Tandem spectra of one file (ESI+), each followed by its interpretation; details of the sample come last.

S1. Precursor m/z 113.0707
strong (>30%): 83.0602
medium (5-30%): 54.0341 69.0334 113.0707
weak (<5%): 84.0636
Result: The ion is C5H9N2O+. Confidence 1.00. Retention 10.2 min.
Peak assignments: m/z 113.0707 precursor; m/z 83.0602 C4H7N2+ (CH2O lost); m/z 69.0334 C4H5O+ (CH4N2 lost); m/z 54.0341 C3H4N+ (C2H5NO lost)

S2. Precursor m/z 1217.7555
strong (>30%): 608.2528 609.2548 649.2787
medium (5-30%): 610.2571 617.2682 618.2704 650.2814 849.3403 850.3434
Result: Unassigned. Retention 10.2 min.

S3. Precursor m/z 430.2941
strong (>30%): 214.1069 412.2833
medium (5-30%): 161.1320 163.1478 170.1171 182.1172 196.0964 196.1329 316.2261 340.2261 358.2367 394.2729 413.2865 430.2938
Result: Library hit: CC1CC(C)CC2C=CC(C3(C)OC3C)C(C(=O)c3c(O)c(C(C)CC)n(C)c3O)C12; C26H39NO4; [M+H]+. A positional isomer or stereoisomer could give the same spectrum. Retention 10.2 min.
Peak assignments: m/z 430.2938 precursor; m/z 412.2833 C26H38NO3+ (H2O lost); m/z 394.2729 C26H36NO2+ (2 H2O lost); m/z 358.2367 C22H32NO3+ from *C1C=CC2CC(C)CC(C)C2C1C(=O)c1c(O)c(C(C)CC)n(C)c1O; m/z 340.2261 C22H30NO2+ (C4H10O2 lost); m/z 316.2261 C20H30NO2+; m/z 214.1069 C10H16NO4+; m/z 196.1329 C11H18NO2+; m/z 196.0964 C10H14NO3+ from *C(=O)c1c(O)c(C(C)CC)n(C)c1O; m/z 182.1172 C10H16NO2+; m/z 170.1171 C9H16NO2+ from *c1c(O)c(C(C)CC)n(C)c1O; m/z 163.1478 C12H19+; m/z 161.1320 C12H17+

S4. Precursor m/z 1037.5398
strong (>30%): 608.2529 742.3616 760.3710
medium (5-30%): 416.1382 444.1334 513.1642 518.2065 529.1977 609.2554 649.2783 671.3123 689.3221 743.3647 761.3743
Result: Unassigned. Retention 10.3 min.

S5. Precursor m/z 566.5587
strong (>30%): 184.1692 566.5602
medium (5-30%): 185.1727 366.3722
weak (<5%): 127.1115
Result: C35H72N3O2+; most likely C35H71N3O2 as [M+H]+. No structure assigned. Class: Fatty Acyls. Confidence 0.88. Retention 10.3 min.
Candidates for C35H71N3O2 [M+H]+, with the chance of each: 0.14 CCCCCCCCCCCCCCCCCCCC(=O)NCCCCNCCCNC(=O)CCCCCCC (in silico); 0.86 other
Peak assignments: m/z 566.5602 precursor; m/z 366.3722 C24H48NO+; m/z 184.1692 C11H22NO+; m/z 127.1115 C8H15O+

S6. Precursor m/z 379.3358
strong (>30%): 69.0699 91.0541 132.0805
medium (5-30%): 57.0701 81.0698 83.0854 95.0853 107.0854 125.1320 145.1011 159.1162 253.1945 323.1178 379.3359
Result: The ion is C28H43+. Class: Steroids and steroid derivatives. Confidence 1.00. Retention 10.3 min.
Candidates, with the chance of each: 0.26 Ergosterol, CC(C)C(C)C=CC(C)C1CCC2C3=CC=C4CC(O)CCC4(C)C3CCC21C as [M+H-H2O]+; 0.08 CC(C)C(C)C=CC(C)C1CCC2C3C(O)C=C4CC(O)CCC4(C)C3CCC12C as [M+H-2H2O]+; 0.04 CC1=C(C=CC2=CCCC3(C)C2CCC3C(C)C=CC(C)C(C)C)CC(O)CC1 as [M+H-H2O]+; 0.03 ergosta-7,22-diene-3beta,6beta-diol, CC(C)C(C)C=CC(C)C1CCC2C3=CC(O)C4CC(O)CCC4(C)C3CCC21C as [M+H-2H2O]+; 0.59 other
Peak assignments: m/z 379.3359 precursor; m/z 253.1945 C19H25+; m/z 159.1162 C12H15+; m/z 145.1011 C11H13+; m/z 125.1320 C9H17+; m/z 107.0854 C8H11+; m/z 95.0853 C7H11+; m/z 91.0541 C7H7+; m/z 83.0854 C6H11+; m/z 81.0698 C6H9+; m/z 69.0699 C5H9+; m/z 57.0701 C4H9+

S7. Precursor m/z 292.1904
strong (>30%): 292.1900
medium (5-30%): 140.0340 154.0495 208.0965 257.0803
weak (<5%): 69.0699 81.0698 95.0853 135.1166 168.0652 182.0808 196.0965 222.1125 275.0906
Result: C17H26NO3+; most likely C17H25NO3 as [M+H]+. No structure assigned. Confidence 0.94. Retention 10.3 min.
Candidates for C17H25NO3 [M+H]+, with the chance of each: 0.22 Fusaricide, CCC1Oc2ccn(O)c(=O)c2C2C(C)CC(C)CC12C; 0.03 Chromenopyridin A, COn1ccc2c(c1=O)C1C(C)CC(C)CC1(C)C(C)O2; 0.03 CCC1CC(C)CC2(C)C(C)Oc3ccn(O)c(=O)c3C12 (in silico); 0.72 other
Peak assignments: m/z 292.1900 precursor; m/z 222.1125 C12H16NO3+ (C5H10 lost); m/z 208.0965 C11H14NO3+ (C6H12 lost); m/z 196.0965 C10H14NO3+ (C7H12 lost); m/z 182.0808 C9H12NO3+; m/z 168.0652 C8H10NO3+; m/z 154.0495 C7H8NO3+; m/z 140.0340 C6H6NO3+; m/z 135.1166 C10H15+; m/z 95.0853 C7H11+; m/z 81.0698 C6H9+; m/z 69.0699 C5H9+

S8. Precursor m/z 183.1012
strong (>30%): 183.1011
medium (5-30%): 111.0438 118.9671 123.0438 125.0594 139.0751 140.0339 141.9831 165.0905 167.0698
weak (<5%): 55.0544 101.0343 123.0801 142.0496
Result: C10H15O3+; most likely C10H14O3 as [M+H]+. No structure assigned. Confidence 0.82. Retention 10.4 min.
Peak assignments: m/z 183.1011 precursor; m/z 167.0698 C9H11O3+ (CH4 lost); m/z 165.0905 C10H13O2+ (H2O lost); m/z 139.0751 C8H11O2+ (C2H4O lost); m/z 125.0594 C7H9O2+ (C3H6O lost); m/z 123.0801 C8H11O+ (C2H4O2 lost); m/z 123.0438 C7H7O2+ (C3H8O lost); m/z 111.0438 C6H7O2+ (C4H8O lost); m/z 55.0544 C4H7+

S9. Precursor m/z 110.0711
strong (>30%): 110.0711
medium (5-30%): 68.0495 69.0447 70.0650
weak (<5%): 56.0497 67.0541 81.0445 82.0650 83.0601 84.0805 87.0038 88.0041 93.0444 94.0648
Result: The ion is C5H8N3+. Confidence 1.00. Retention 10.4 min.
Peak assignments: m/z 110.0711 precursor; m/z 93.0444 C5H5N2+ (NH3 lost); m/z 83.0601 C4H7N2+ (HCN lost); m/z 81.0445 C4H5N2+ (CH3N lost); m/z 70.0650 C4H8N+ (CN2 lost); m/z 69.0447 C3H5N2+ (C2H3N lost); m/z 68.0495 C4H6N+ (CH2N2 lost); m/z 56.0497 C3H6N+ (C2H2N2 lost)

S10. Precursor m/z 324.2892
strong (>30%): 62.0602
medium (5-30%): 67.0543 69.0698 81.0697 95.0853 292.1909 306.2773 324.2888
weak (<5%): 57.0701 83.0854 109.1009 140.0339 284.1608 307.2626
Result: Lipid NAE 18:2 (C20H37NO2, [M+H]+); chains and positions are not fixed. Confidence 0.98. Retention 10.4 min.
Peak assignments: m/z 324.2888 precursor; m/z 306.2773 C20H36NO+ (H2O lost); m/z 109.1009 C8H13+; m/z 95.0853 C7H11+; m/z 81.0697 C6H9+; m/z 69.0698 C5H9+; m/z 67.0543 C5H7+; m/z 62.0602 C2H8NO+

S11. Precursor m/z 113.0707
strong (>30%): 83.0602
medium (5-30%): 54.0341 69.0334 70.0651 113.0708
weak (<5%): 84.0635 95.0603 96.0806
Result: The ion is C5H9N2O+. Confidence 1.00. Retention 10.4 min.
Candidates for C5H8N2O [M+H]+, with the chance of each: 0.24 2H-pyrimidin-1-ylmethanol, OCN1C=CC=NC1; 0.03 N#CCCN1COC1 (in silico); 0.73 other
Peak assignments: m/z 113.0708 precursor; m/z 83.0602 C4H7N2+ (CH2O lost); m/z 70.0651 C4H8N+ (HNCO lost); m/z 69.0334 C4H5O+ (CH4N2 lost); m/z 54.0341 C3H4N+ (C2H5NO lost)

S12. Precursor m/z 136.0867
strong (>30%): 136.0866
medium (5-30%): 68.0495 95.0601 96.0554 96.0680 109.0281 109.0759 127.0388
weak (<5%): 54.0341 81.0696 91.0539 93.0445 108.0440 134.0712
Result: The ion is C7H10N3+. Confidence 1.00. Retention 10.4 min.
Peak assignments: m/z 136.0866 precursor; m/z 109.0759 C6H9N2+ (HCN lost); m/z 96.0554 C4H6N3+ (C3H4 lost); m/z 95.0601 C5H7N2+ (C2H3N lost); m/z 93.0445 C5H5N2+ (C2H5N lost); m/z 81.0696 C6H9+ (CHN3 lost); m/z 68.0495 C4H6N+ (C3H4N2 lost); m/z 54.0341 C3H4N+ (C4H6N2 lost)

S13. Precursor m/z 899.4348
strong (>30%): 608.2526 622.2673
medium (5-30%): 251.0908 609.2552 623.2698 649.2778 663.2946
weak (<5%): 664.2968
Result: No annotation. Retention 10.4 min.

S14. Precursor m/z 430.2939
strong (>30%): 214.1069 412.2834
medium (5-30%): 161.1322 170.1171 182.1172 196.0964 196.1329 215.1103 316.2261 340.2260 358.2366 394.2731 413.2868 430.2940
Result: C26H39NO4, [M+H]+, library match (level 2). SMILES CCC(C)c1c(O)c(C(=O)C2C3C(C)CC(C)CC3C=CC2C2(C)OC2C)c(O)n1C. Retention 10.4 min.
Peak assignments: m/z 430.2940 precursor; m/z 412.2834 C26H38NO3+ (H2O lost); m/z 394.2731 C26H36NO2+ (2 H2O lost); m/z 358.2366 C22H32NO3+ from *C1C=CC2CC(C)CC(C)C2C1C(=O)c1c(O)c(C(C)CC)n(C)c1O; m/z 340.2260 C22H30NO2+ (C4H10O2 lost); m/z 316.2261 C20H30NO2+; m/z 214.1069 C10H16NO4+; m/z 196.1329 C11H18NO2+; m/z 196.0964 C10H14NO3+ from *C(=O)c1c(O)c(C(C)CC)n(C)c1O; m/z 182.1172 C10H16NO2+; m/z 170.1171 C9H16NO2+ from *c1c(O)c(C(C)CC)n(C)c1O; m/z 161.1322 C12H17+

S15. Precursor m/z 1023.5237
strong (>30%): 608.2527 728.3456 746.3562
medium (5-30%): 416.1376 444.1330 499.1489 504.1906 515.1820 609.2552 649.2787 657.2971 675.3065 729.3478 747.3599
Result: Not annotated. Retention 10.4 min.

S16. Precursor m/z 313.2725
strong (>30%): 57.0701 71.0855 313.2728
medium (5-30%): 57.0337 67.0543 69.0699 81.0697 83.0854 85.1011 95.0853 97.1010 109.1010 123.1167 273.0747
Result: The ion is C19H37O3+. Class: Glycerolipids. Confidence 1.00. Retention 10.5 min.
Peak assignments: m/z 313.2728 precursor; m/z 123.1167 C9H15+; m/z 109.1010 C8H13+; m/z 97.1010 C7H13+; m/z 95.0853 C7H11+; m/z 85.1011 C6H13+; m/z 83.0854 C6H11+; m/z 81.0697 C6H9+; m/z 71.0855 C5H11+; m/z 69.0699 C5H9+; m/z 67.0543 C5H7+; m/z 57.0701 C4H9+; m/z 57.0337 C3H5O+

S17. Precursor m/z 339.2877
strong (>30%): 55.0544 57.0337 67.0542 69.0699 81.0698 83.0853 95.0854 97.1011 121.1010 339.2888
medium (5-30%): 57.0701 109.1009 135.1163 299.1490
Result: The ion is C21H39O3+. Class: Glycerolipids. Confidence 1.00. Retention 10.5 min.
Peak assignments: m/z 339.2888 precursor; m/z 135.1163 C10H15+; m/z 121.1010 C9H13+; m/z 109.1009 C8H13+; m/z 97.1011 C7H13+; m/z 95.0854 C7H11+; m/z 83.0853 C6H11+; m/z 81.0698 C6H9+; m/z 69.0699 C5H9+; m/z 67.0542 C5H7+; m/z 57.0701 C4H9+; m/z 57.0337 C3H5O+; m/z 55.0544 C4H7+

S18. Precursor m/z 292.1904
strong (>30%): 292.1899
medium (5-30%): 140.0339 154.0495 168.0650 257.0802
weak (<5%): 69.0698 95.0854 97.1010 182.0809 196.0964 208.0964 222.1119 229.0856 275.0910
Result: C17H26NO3+; most likely C17H25NO3 as [M+H]+. No structure assigned. Confidence 0.95. Retention 10.5 min.
Candidates for C17H25NO3 [M+H]+, with the chance of each: 0.22 Fusaricide, CCC1Oc2ccn(O)c(=O)c2C2C(C)CC(C)CC12C; 0.03 Chromenopyridin A, COn1ccc2c(c1=O)C1C(C)CC(C)CC1(C)C(C)O2; 0.03 CCC1CC(C)CC2(C)C(C)Oc3ccn(O)c(=O)c3C12 (in silico); 0.72 other
Peak assignments: m/z 292.1899 precursor; m/z 222.1119 C12H16NO3+ (C5H10 lost); m/z 208.0964 C11H14NO3+ (C6H12 lost); m/z 196.0964 C10H14NO3+ (C7H12 lost); m/z 182.0809 C9H12NO3+; m/z 168.0650 C8H10NO3+; m/z 154.0495 C7H8NO3+; m/z 140.0339 C6H6NO3+; m/z 97.1010 C7H13+; m/z 95.0854 C7H11+; m/z 69.0698 C5H9+

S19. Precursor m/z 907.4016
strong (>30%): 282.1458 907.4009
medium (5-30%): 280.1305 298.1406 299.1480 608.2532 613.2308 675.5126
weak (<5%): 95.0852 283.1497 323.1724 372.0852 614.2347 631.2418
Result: No annotation. Retention 10.5 min.

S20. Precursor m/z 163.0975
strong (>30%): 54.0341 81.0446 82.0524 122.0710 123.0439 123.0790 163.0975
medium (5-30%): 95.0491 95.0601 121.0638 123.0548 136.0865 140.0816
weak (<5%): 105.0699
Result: The ion is C8H11N4+. Confidence 1.00. Retention 10.5 min.
Peak assignments: m/z 163.0975 precursor; m/z 136.0865 C7H10N3+ (HCN lost); m/z 123.0790 C6H9N3+•; m/z 122.0710 C6H8N3+ (C2H3N lost); m/z 95.0601 C5H7N2+ (C3H4N2 lost); m/z 81.0446 C4H5N2+ (C4H6N2 lost); m/z 54.0341 C3H4N+

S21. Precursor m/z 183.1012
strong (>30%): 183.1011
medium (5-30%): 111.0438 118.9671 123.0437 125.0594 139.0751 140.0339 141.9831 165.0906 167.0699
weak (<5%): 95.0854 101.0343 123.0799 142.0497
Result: C10H15O3+; most likely C10H14O3 as [M+H]+. No structure assigned. Confidence 0.82. Retention 10.5 min.
Peak assignments: m/z 183.1011 precursor; m/z 167.0699 C9H11O3+ (CH4 lost); m/z 165.0906 C10H13O2+ (H2O lost); m/z 139.0751 C8H11O2+ (C2H4O lost); m/z 125.0594 C7H9O2+ (C3H6O lost); m/z 123.0799 C8H11O+ (C2H4O2 lost); m/z 123.0437 C7H7O2+ (C3H8O lost); m/z 111.0438 C6H7O2+ (C4H8O lost); m/z 95.0854 C7H11+ (C3H4O3 lost)

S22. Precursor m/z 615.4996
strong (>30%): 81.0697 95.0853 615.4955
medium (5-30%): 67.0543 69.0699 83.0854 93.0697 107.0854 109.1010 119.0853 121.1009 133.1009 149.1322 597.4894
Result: The ion is C39H67O5+. Class: Glycerolipids. Confidence 0.99. Retention 10.6 min.
Peak assignments: m/z 615.4955 precursor; m/z 149.1322 C11H17+; m/z 133.1009 C10H13+; m/z 121.1009 C9H13+; m/z 119.0853 C9H11+; m/z 109.1010 C8H13+; m/z 107.0854 C8H11+; m/z 95.0853 C7H11+; m/z 93.0697 C7H9+; m/z 83.0854 C6H11+; m/z 81.0697 C6H9+; m/z 69.0699 C5H9+; m/z 67.0543 C5H7+

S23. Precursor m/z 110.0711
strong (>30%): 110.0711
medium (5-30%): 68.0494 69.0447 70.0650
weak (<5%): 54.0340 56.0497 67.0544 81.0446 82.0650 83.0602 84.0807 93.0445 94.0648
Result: The ion is C5H8N3+. Confidence 1.00. Retention 10.6 min.
Peak assignments: m/z 110.0711 precursor; m/z 93.0445 C5H5N2+ (NH3 lost); m/z 83.0602 C4H7N2+ (HCN lost); m/z 81.0446 C4H5N2+ (CH3N lost); m/z 70.0650 C4H8N+ (CN2 lost); m/z 69.0447 C3H5N2+ (C2H3N lost); m/z 68.0494 C4H6N+ (CH2N2 lost); m/z 56.0497 C3H6N+ (C2H2N2 lost); m/z 54.0340 C3H4N+ (C2H4N2 lost)

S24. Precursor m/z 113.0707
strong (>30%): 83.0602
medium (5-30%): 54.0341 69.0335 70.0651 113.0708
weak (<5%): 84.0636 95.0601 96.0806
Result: The ion is C5H9N2O+. Confidence 1.00. Retention 10.6 min.
Peak assignments: m/z 113.0708 precursor; m/z 83.0602 C4H7N2+ (CH2O lost); m/z 70.0651 C4H8N+ (HNCO lost); m/z 69.0335 C4H5O+ (CH4N2 lost); m/z 54.0341 C3H4N+ (C2H5NO lost)

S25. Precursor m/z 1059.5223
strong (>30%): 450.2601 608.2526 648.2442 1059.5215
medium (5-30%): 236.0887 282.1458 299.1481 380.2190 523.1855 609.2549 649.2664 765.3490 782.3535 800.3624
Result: Not annotated. Retention 10.6 min.

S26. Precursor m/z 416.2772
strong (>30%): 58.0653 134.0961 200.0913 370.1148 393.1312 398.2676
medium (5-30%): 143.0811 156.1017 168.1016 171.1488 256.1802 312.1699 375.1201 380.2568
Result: C25H38NO4+; most likely C25H37NO4 as [M+H]+. No structure assigned. Confidence 0.98. Retention 10.6 min.
Candidates for C25H37NO4 [M+H]+, with the chance of each: 0.26 CC1CC(C)C2C(C=CC(C3(C)OC3C)C2C(=O)C2=C(O)C(C(C)C)N(C)C2=O)C1; 0.74 other
Peak assignments: m/z 398.2676 C25H36NO3+ (H2O lost); m/z 380.2568 C25H34NO2+ (2 H2O lost); m/z 200.0913 C9H14NO4+; m/z 168.1016 C9H14NO2+; m/z 156.1017 C8H14NO2+; m/z 134.0961 C9H12N+; m/z 58.0653 C3H8N+

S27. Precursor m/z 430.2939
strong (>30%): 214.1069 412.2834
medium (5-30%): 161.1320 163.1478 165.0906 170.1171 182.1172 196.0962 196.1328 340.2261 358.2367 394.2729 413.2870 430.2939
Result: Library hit: CCC(C)c1c(O)c(C(=O)C2C3C(C)CC(C)CC3C=CC2C2(C)OC2C)c(O)n1C; C26H39NO4; [M+H]+. Isomers are not excluded. Retention 10.6 min.
Peak assignments: m/z 430.2939 precursor; m/z 412.2834 C26H38NO3+ (H2O lost); m/z 394.2729 C26H36NO2+ (2 H2O lost); m/z 358.2367 C22H32NO3+ from *C1C=CC2CC(C)CC(C)C2C1C(=O)c1c(O)c(C(C)CC)n(C)c1O; m/z 340.2261 C22H30NO2+ (C4H10O2 lost); m/z 214.1069 C10H16NO4+; m/z 196.1328 C11H18NO2+; m/z 196.0962 C10H14NO3+ from *C(=O)c1c(O)c(C(C)CC)n(C)c1O; m/z 182.1172 C10H16NO2+; m/z 170.1171 C9H16NO2+ from *c1c(O)c(C(C)CC)n(C)c1O; m/z 163.1478 C12H19+; m/z 161.1320 C12H17+

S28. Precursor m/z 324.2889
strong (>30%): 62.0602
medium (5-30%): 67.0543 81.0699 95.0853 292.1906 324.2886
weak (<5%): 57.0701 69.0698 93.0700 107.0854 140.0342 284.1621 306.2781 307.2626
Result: Lipid NAE 18:2 (C20H37NO2, [M+H]+); chains and positions are not fixed. Confidence 0.97. Retention 10.6 min.
Peak assignments: m/z 324.2886 precursor; m/z 307.2626 C20H35O2+ (NH3 lost); m/z 95.0853 C7H11+; m/z 81.0699 C6H9+; m/z 69.0698 C5H9+; m/z 67.0543 C5H7+; m/z 62.0602 C2H8NO+; m/z 57.0701 C4H9+

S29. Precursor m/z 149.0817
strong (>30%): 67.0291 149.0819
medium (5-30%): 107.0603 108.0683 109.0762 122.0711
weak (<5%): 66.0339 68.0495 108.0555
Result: The ion is C7H9N4+. Confidence 1.00. Retention 10.6 min.
Peak assignments: m/z 149.0819 precursor; m/z 122.0711 C6H8N3+ (HCN lost); m/z 109.0762 C6H9N2+ (CN2 lost); m/z 108.0683 C6H8N2+•; m/z 108.0555 C5H6N3+ (C2H3N lost); m/z 107.0603 C6H7N2+ (CH2N2 lost); m/z 67.0291 C3H3N2+ (C4H6N2 lost)

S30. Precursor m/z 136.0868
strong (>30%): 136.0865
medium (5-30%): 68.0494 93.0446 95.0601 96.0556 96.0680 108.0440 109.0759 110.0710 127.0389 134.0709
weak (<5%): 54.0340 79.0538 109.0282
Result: The ion is C7H10N3+. Confidence 1.00. Retention 10.7 min.
Peak assignments: m/z 136.0865 precursor; m/z 110.0710 C5H8N3+ (C2H2 lost); m/z 109.0759 C6H9N2+ (HCN lost); m/z 96.0556 C4H6N3+ (C3H4 lost); m/z 95.0601 C5H7N2+ (C2H3N lost); m/z 93.0446 C5H5N2+ (C2H5N lost); m/z 79.0538 C6H7+ (CH3N3 lost); m/z 68.0494 C4H6N+ (C3H4N2 lost); m/z 54.0340 C3H4N+ (C4H6N2 lost)

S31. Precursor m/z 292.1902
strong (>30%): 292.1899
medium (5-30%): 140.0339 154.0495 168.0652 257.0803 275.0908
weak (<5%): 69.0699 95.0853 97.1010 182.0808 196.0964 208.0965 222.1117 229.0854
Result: C17H26NO3+; most likely C17H25NO3 as [M+H]+. No structure assigned. Confidence 0.95. Retention 10.7 min.
Candidates for C17H25NO3 [M+H]+, with the chance of each: 0.22 Fusaricide, CCC1Oc2ccn(O)c(=O)c2C2C(C)CC(C)CC12C; 0.03 Chromenopyridin A, COn1ccc2c(c1=O)C1C(C)CC(C)CC1(C)C(C)O2; 0.03 CCC1CC(C)CC2(C)C(C)Oc3ccn(O)c(=O)c3C12 (in silico); 0.72 other
Peak assignments: m/z 292.1899 precursor; m/z 222.1117 C12H16NO3+ (C5H10 lost); m/z 208.0965 C11H14NO3+ (C6H12 lost); m/z 196.0964 C10H14NO3+ (C7H12 lost); m/z 182.0808 C9H12NO3+; m/z 168.0652 C8H10NO3+; m/z 154.0495 C7H8NO3+; m/z 140.0339 C6H6NO3+; m/z 97.1010 C7H13+; m/z 95.0853 C7H11+; m/z 69.0699 C5H9+

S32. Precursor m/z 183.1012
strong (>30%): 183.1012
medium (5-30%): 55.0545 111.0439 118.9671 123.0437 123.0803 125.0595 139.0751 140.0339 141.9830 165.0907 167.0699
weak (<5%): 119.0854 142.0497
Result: C10H15O3+; most likely C10H14O3 as [M+H]+. No structure assigned. Confidence 0.83. Retention 10.7 min.
Peak assignments: m/z 183.1012 precursor; m/z 167.0699 C9H11O3+ (CH4 lost); m/z 165.0907 C10H13O2+ (H2O lost); m/z 139.0751 C8H11O2+ (C2H4O lost); m/z 125.0595 C7H9O2+ (C3H6O lost); m/z 123.0803 C8H11O+ (C2H4O2 lost); m/z 123.0437 C7H7O2+ (C3H8O lost); m/z 119.0854 C9H11+ (CH2O2 + H2O lost); m/z 111.0439 C6H7O2+ (C4H8O lost); m/z 55.0545 C4H7+

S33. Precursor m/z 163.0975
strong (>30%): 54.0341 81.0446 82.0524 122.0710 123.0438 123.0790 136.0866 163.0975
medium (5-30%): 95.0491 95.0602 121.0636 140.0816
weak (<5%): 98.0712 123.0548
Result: The ion is C8H11N4+. Confidence 1.00. Retention 10.7 min.
Peak assignments: m/z 163.0975 precursor; m/z 136.0866 C7H10N3+ (HCN lost); m/z 123.0790 C6H9N3+•; m/z 122.0710 C6H8N3+ (C2H3N lost); m/z 121.0636 C6H7N3+•; m/z 95.0602 C5H7N2+ (C3H4N2 lost); m/z 81.0446 C4H5N2+ (C4H6N2 lost); m/z 54.0341 C3H4N+

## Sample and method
Species named by the depositors: Alternaria
Acquired on: Q Exactive
Preparation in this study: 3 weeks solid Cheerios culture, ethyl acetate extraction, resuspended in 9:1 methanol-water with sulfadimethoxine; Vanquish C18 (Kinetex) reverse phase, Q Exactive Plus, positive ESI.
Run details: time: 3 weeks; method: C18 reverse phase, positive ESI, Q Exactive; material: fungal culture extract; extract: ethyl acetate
Dataset: Chemical and Genetic Fungal Diversity
